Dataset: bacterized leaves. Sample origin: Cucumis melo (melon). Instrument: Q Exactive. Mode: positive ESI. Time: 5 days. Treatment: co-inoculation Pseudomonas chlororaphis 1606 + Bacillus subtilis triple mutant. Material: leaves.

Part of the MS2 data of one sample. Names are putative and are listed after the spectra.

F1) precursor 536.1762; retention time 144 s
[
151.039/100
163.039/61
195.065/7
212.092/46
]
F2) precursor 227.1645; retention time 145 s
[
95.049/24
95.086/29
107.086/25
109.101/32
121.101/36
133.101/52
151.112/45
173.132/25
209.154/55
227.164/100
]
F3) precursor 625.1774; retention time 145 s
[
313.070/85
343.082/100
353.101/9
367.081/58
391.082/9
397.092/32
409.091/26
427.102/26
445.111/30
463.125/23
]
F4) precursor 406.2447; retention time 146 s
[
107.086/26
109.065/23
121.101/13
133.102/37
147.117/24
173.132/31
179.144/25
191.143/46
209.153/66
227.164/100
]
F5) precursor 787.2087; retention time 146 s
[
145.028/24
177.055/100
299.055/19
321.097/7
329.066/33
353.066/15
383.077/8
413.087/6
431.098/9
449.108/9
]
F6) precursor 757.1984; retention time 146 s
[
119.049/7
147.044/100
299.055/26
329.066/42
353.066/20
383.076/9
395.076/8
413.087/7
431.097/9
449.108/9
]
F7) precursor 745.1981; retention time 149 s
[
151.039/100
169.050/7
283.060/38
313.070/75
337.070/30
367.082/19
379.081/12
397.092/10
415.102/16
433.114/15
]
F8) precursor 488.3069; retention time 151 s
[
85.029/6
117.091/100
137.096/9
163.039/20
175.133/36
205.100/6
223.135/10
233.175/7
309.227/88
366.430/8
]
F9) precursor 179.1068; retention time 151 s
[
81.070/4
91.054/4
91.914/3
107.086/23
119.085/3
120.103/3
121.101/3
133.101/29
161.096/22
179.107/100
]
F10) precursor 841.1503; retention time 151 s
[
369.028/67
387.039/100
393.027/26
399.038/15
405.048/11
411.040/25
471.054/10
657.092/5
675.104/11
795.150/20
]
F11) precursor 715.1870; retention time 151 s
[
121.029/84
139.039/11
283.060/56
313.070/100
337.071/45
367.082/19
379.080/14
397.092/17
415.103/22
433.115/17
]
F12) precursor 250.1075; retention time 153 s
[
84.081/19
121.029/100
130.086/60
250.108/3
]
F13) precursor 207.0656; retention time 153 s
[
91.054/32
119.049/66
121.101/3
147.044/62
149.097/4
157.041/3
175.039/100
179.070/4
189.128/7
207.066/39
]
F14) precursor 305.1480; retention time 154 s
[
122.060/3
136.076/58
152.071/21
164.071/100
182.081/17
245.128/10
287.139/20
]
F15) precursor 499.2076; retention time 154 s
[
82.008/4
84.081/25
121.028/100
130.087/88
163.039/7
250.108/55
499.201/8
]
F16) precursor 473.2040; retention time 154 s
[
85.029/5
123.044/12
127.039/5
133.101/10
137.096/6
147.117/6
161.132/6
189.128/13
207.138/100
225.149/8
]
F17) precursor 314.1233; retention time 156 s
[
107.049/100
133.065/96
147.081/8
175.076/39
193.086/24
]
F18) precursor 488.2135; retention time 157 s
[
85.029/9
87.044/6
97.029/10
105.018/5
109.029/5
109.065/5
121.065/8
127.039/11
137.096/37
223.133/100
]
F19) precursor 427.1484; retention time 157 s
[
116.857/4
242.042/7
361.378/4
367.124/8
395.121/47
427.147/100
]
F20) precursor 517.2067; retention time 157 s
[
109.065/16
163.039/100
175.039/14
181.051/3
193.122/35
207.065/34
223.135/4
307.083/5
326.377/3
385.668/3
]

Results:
F1 (536.1762): Ion formula C25H30NO12+; adduct and structure open. (p = 1.00).
Peak formulas, by exact mass: 151.039: C8H7O3+; 163.039: C9H7O3+; 195.065: C10H11O4+; 212.092: C10H14NO4+
F2 (227.1645): Ion formula C13H23O3+; adduct and structure open. (p = 1.00).
Peak formulas, by exact mass: 95.049: C6H7O+ (loss of C7H16O2); 95.086: C7H11+ (loss of C6H12O3); 107.086: C8H11+ (loss of C5H12O3); 109.101: C8H13+ (loss of C5H10O3); 121.101: C9H13+ (loss of C4H10O3); 133.101: C10H13+ (loss of C3H10O3); 151.112: C10H15O+ (loss of C3H8O2); 173.132: C13H17+ (loss of 3 H2O); 209.154: C13H21O2+ (loss of H2O); 227.164: C13H23O3+ precursor
F3 (625.1774): Ion formula C28H33O16+; adduct and structure open. (p = 1.00).
Peak formulas, by exact mass: 313.070: C17H13O6+; 343.082: C18H15O7+; 353.101: C20H17O6+; 367.081: C20H15O7+; 397.092: C21H17O8+; 427.102: C22H19O9+ (loss of C6H14O7); 463.125: C22H23O11+ (loss of C6H10O5)
F4 (406.2447): C19H36NO8+; most likely C19H32O8 as [M+NH4]+. No structure assigned. (p = 0.96).
Peak formulas, by exact mass: 107.086: C8H11+; 109.065: C7H9O+; 121.101: C9H13+; 133.102: C10H13+; 147.117: C11H15+; 173.132: C13H17+; 179.144: C12H19O+; 191.143: C13H19O+; 209.153: C13H21O2+ (loss of C6H15NO6); 227.164: C13H23O3+ (loss of C6H13NO5)
F5 (787.2087): COc1cc(C=CC(=O)OCC2OC(OC3C(c4c(O)cc5oc(-c6ccc(O)c(O)c6)cc(=O)c5c4O)OC(CO)C(O)C3O)C(O)C(O)C2O)ccc1O or a close isomer (C37H38O19, [M+H]+). Class: Flavonoids. (p = 0.99).
Structure candidates for C37H38O19 [M+H]+, most likely first: 19% COc1cc(C=CC(=O)OCC2OC(OC3C(c4c(O)cc5oc(-c6ccc(O)c(O)c6)cc(=O)c5c4O)OC(CO)C(O)C3O)C(O)C(O)C2O)ccc1O; 8% 7-O-(6-feruoylglucosyl)isoorientin, COc1cc(C=CC(=O)OCC2OC(Oc3cc4oc(-c5ccc(O)c(O)c5)cc(=O)c4c(O)c3C3OC(CO)C(O)C(O)C3O)C(O)C(O)C2O)ccc1O; 73% other
Peak formulas, by exact mass: 145.028: C9H5O2+; 177.055: C10H9O3+; 299.055: C16H11O6+; 321.097: C16H17O7+; 329.066: C17H13O7+; 353.066: C19H13O7+; 383.077: C20H15O8+; 413.087: C21H17O9+; 431.098: C21H19O10+; 449.108: C21H21O11+
F6 (757.1984): Isoorientin 2''-[p-coumaroyl-(->6)-glucoside], O=C(C=Cc1ccc(O)cc1)OCC1OC(OC2C(c3c(O)cc4oc(-c5ccc(O)c(O)c5)cc(=O)c4c3O)OC(CO)C(O)C2O)C(O)C(O)C1O or a close isomer (C36H36O18, [M+H]+). (p = 0.99).
Structure candidates for C36H36O18 [M+H]+, most likely first: 10% Isoorientin 2''-[p-coumaroyl-(->6)-glucoside], O=C(C=Cc1ccc(O)cc1)OCC1OC(OC2C(c3c(O)cc4oc(-c5ccc(O)c(O)c5)cc(=O)c4c3O)OC(CO)C(O)C2O)C(O)C(O)C1O; 7% O=C(C=Cc1ccc(O)cc1)OCC1OC(Oc2cc3oc(-c4ccc(O)c(O)c4)cc(=O)c3c(O)c2C2OC(CO)C(O)C(O)C2O)C(O)C(O)C1O (in silico); 83% other
Peak formulas, by exact mass: 119.049: C8H7O+; 147.044: C9H7O2+; 299.055: C16H11O6+; 329.066: C17H13O7+; 353.066: C19H13O7+; 383.076: C20H15O8+; 395.076: C21H15O8+; 413.087: C21H17O9+; 431.097: C21H19O10+; 449.108: C21H21O11+
F7 (745.1981): C35H37O18+; most likely C35H36O18 as [M+H]+. No structure assigned. (p = 0.99).
Structure candidates for C35H36O18 [M+H]+, most likely first: 10% COc1cc(C(=O)OCC2OC(OC3C(c4c(O)cc5oc(-c6ccc(O)cc6)cc(=O)c5c4O)OC(CO)C(O)C3O)C(O)C(O)C2O)ccc1O (in silico); 90% other
Peak formulas, by exact mass: 151.039: C8H7O3+; 169.050: C8H9O4+; 283.060: C16H11O5+; 313.070: C17H13O6+; 337.070: C19H13O6+; 367.082: C20H15O7+; 379.081: C21H15O7+; 397.092: C21H17O8+; 415.102: C21H19O9+; 433.114: C21H21O10+
F8 (488.3069): C21H46NO11+; most likely C21H42O11 as [M+NH4]+. No structure assigned.
Structure candidates for C21H42O11 [M+NH4]+, most likely first: 9% CC(O)COC(C)COC(C)COC(C)COC(C)COC1OC(CO)C(O)C(O)C1O (in silico); 9% CC(CO)OCC(C)OCC(C)OCC(C)OCC(C)OC1OC(CO)C(O)C(O)C1O (in silico); 82% other
Peak formulas, by exact mass: 85.029: C4H5O2+; 117.091: C6H13O2+; 137.096: C9H13O+; 163.039: C9H7O3+; 175.133: C9H19O3+; 233.175: C12H25O4+; 309.227: C15H33O6+ (loss of C6H13NO5)
F9 (179.1068): Ion formula C11H15O2+; adduct and structure open.
Peak formulas, by exact mass: 81.070: C6H9+ (loss of C5H6O2); 91.054: C7H7+ (loss of C4H8O2); 107.086: C8H11+ (loss of C3H4O2); 119.085: C9H11+ (loss of C2H4O2); 121.101: C9H13+ (loss of C2H2O2); 133.101: C10H13+ (loss of CH2O2); 161.096: C11H13O+ (loss of H2O); 179.107: C11H15O2+ precursor
F10 (841.1503): Unassigned.
F11 (715.1870): C34H35O17+; most likely C34H34O17 as [M+H]+. No structure assigned. (p = 0.99).
Structure candidates for C34H34O17 [M+H]+, most likely first: 15% O=C(OCC1OC(OC2C(c3c(O)cc4oc(-c5ccc(O)cc5)cc(=O)c4c3O)OC(CO)C(O)C2O)C(O)C(O)C1O)c1ccc(O)cc1 (in silico); 6% O=C(OCC1OC(Oc2cc3oc(-c4ccc(O)cc4)cc(=O)c3c(O)c2C2OC(CO)C(O)C(O)C2O)C(O)C(O)C1O)c1ccc(O)cc1 (in silico); 79% other
Peak formulas, by exact mass: 121.029: C7H5O2+; 139.039: C7H7O3+; 283.060: C16H11O5+; 313.070: C17H13O6+; 337.071: C19H13O6+; 367.082: C20H15O7+; 379.080: C21H15O7+; 397.092: C21H17O8+; 415.103: C21H19O9+; 433.115: C21H21O10+
F12 (250.1075): C13H16NO4+; most likely C13H15NO4 as [M+H]+. No structure assigned.
Structure candidates for C13H15NO4 [M+H]+, most likely first: 12% 1-(4-hydroxybenzoyl)piperidine-2-carboxylic acid, O=C(O)C1CCCCN1C(=O)c1ccc(O)cc1; 5% 1-(4-hydroxybenzoyl)-2-methylpyrrolidine-2-carboxylic acid, CC1(C(=O)O)CCCN1C(=O)c1ccc(O)cc1; 83% other
Peak formulas, by exact mass: 84.081: C5H10N+ (loss of C8H6O4); 121.029: C7H5O2+ (loss of C6H11NO2); 130.086: C6H12NO2+ (loss of C7H4O2); 250.108: C13H16NO4+ precursor
F13 (207.0656): Putatively Sinapic acid (C11H12O5, [M+H-H2O]+): COc1cc(C=CC(=O)O)cc(OC)c1O.
Peak formulas, by exact mass: 91.054: C7H7+ benzyl/tropylium; 119.049: C8H7O+ (loss of C3H4O3); 147.044: C9H7O2+ coumaroyl acylium; 175.039: C10H7O3+ (loss of CH4O); 179.070: C10H11O3+ (loss of CO); 207.066: C11H11O4+ precursor
F14 (305.1480): Ion formula C16H21N2O4+; adduct and structure open. Class: Pyridines and derivatives. (p = 1.00).
Peak formulas, by exact mass: 136.076: C8H10NO+ (loss of C8H11NO3); 152.071: C8H10NO2+ (loss of C8H11NO2); 164.071: C9H10NO2+ (loss of C7H11NO2); 182.081: C9H12NO3+ (loss of C7H9NO); 245.128: C14H17N2O2+ (loss of C2H4O2); 287.139: C16H19N2O3+ (loss of H2O)
F15 (499.2076): Ion formula C26H31N2O8+; adduct and structure open.
Peak formulas, by exact mass: 84.081: C5H10N+; 121.028: C7H5O2+; 130.087: C6H12NO2+; 163.039: C9H7O3+; 250.108: C13H16NO4+
F16 (473.2040): Ion formula C22H33O11+; adduct and structure open.
Peak formulas, by exact mass: 85.029: C4H5O2+; 123.044: C7H7O2+; 127.039: C6H7O3+; 133.101: C10H13+; 137.096: C9H13O+; 147.117: C11H15+; 161.132: C12H17+; 189.128: C13H17O+; 207.138: C13H19O2+; 225.149: C13H21O3+
F17 (314.1233): Ion formula C14H20NO7+; adduct and structure open. (p = 0.94).
Peak formulas, by exact mass: 107.049: C7H7O+; 133.065: C9H9O+ (loss of C5H11NO6); 147.081: C10H11O+ (loss of C4H9NO6); 175.076: C11H11O2+ (loss of C3H9NO5); 193.086: C11H13O3+ (loss of C3H7NO4)
F18 (488.2135): C22H34NO11+; most likely C22H30O11 as [M+NH4]+. No structure assigned. (p = 0.97).
Peak formulas, by exact mass: 85.029: C4H5O2+; 87.044: C4H7O2+; 97.029: C5H5O2+; 105.018: C3H5O4+; 109.029: C6H5O2+; 109.065: C7H9O+; 121.065: C8H9O+; 127.039: C6H7O3+; 137.096: C9H13O+; 223.133: C13H19O3+
F19 (427.1484): No annotation.
F20 (517.2067): Ion formula C27H33O10+; adduct and structure open. (p = 0.99).
Peak formulas, by exact mass: 109.065: C7H9O+; 163.039: C9H7O3+; 175.039: C10H7O3+; 193.122: C12H17O2+; 207.065: C11H11O4+
